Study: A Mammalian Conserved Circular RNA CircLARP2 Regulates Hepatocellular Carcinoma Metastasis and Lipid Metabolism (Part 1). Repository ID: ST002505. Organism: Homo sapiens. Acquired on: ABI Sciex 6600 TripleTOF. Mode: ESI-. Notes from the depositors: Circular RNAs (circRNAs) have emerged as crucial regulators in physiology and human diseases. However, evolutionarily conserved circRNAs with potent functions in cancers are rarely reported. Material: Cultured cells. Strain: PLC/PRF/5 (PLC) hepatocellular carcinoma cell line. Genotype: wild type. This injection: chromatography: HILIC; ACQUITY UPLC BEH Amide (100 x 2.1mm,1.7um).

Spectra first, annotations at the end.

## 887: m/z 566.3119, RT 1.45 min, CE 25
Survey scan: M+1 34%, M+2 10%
168.043 8 C4H11NO4P-
253.218 100 C16H29O2-
270.075 7
294.887 10
301.215 5
301.946 7
303.753 5
464.341 5
506.290 35 C24H45NO8P- (C2H4O2 lost)
## 891: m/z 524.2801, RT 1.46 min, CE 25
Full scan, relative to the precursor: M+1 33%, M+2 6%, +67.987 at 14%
78.958 4
140.011 5
196.038 29 C5H11NO5P-
214.049 13 C5H13NO6P-
229.197 8 C17H25-
283.244 49 C21H31-
327.234 100 C22H31O2- (C5H12NO5P lost)
524.280 40 C27H43NO7P- precursor
## 905: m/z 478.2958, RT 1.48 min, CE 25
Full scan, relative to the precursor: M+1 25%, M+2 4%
224.070 9 C7H15NO5P-
253.218 100 C16H29O2-
478.296 22 C23H45NO7P- precursor
## 909: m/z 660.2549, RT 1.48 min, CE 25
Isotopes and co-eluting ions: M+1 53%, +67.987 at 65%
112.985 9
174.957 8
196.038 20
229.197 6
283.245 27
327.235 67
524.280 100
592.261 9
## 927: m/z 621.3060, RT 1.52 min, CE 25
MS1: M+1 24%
78.958 5
152.996 30 C3H6O5P-
215.861 7
241.013 23 C6H10O8P-
305.250 50 C20H33O2-
315.050 18 C9H16O10P-
328.237 8
485.299 4
553.279 6 C25H46O11P- (C4H4O lost)
621.307 100 C29H50O12P- precursor
## 931: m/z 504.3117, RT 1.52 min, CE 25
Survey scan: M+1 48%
224.069 5 C7H15NO5P-
279.234 100 C18H31O2-
504.310 14 C25H47NO7P- precursor
## 938: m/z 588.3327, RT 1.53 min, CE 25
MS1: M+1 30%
213.778 4
224.070 10 C7H15NO5P-
242.081 4
259.244 7 C19H31-
303.234 100 C20H31O2-
528.311 58 C27H47NO7P- (C2H4O2 lost)
## 939: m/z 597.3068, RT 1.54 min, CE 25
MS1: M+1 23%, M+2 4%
78.958 2
152.996 33 C3H6O5P-
223.003 2 C6H8O7P-
241.012 19 C6H10O8P-
281.250 36 C18H33O2-
304.239 2
315.050 16 C9H16O10P-
417.244 5
485.283 1
597.307 100 C27H50O12P- precursor

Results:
887 (566.3119): Ion C26H49NO10P-, likely [M+HCOO]- of C25H48NO8P; structure open. Likely class: Glycerophospholipids.
Candidates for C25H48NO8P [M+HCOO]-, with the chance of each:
- 5% CCCCCCC=CCCCCCCCC(=O)OCC(COP(=O)([O-])OCC[N+](C)(C)C)OC=O (in silico)
- 5% CCCCCCC=CCCCCCCCC(=O)OC(COC=O)COP(=O)([O-])OCC[N+](C)(C)C (in silico)
- 90% other
891 (524.2801): Lipid: LPE 22:6 (C27H44NO7P, [M-H]-). Double-bond position and branching are not determined.
905 (478.2958): The ion is C23H45NO7P-. Likely class: Glycerophospholipids.
909 (660.2549): Formula only (level 4): C31H38ClF2N7O5, [M-H]-.
927 (621.3060): [M-H]- of LPI 20:3, C29H51O12P (rule-based lipid annotation).
931 (504.3117): Ion C25H47NO7P-, likely [M-H]- of C25H48NO7P; structure open. Likely class: Glycerophospholipids.
Candidates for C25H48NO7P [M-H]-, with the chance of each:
- 13% CCCCCC=CCC=CCCCCCCCC(=O)OCC(O)COP(=O)(O)OCCN(C)C (in silico)
- 13% CCCCCC=CCC=CCCCCCCCC(=O)OC(CO)COP(=O)(O)OCCN(C)C
- 74% other
938 (588.3327): Level 3: LPC 20:4 | C28H50NO7P | [M+HCOO]-. Double-bond position and branching are not determined.
939 (597.3068): Lipid: LPI 18:1 (C27H51O12P, [M-H]-).
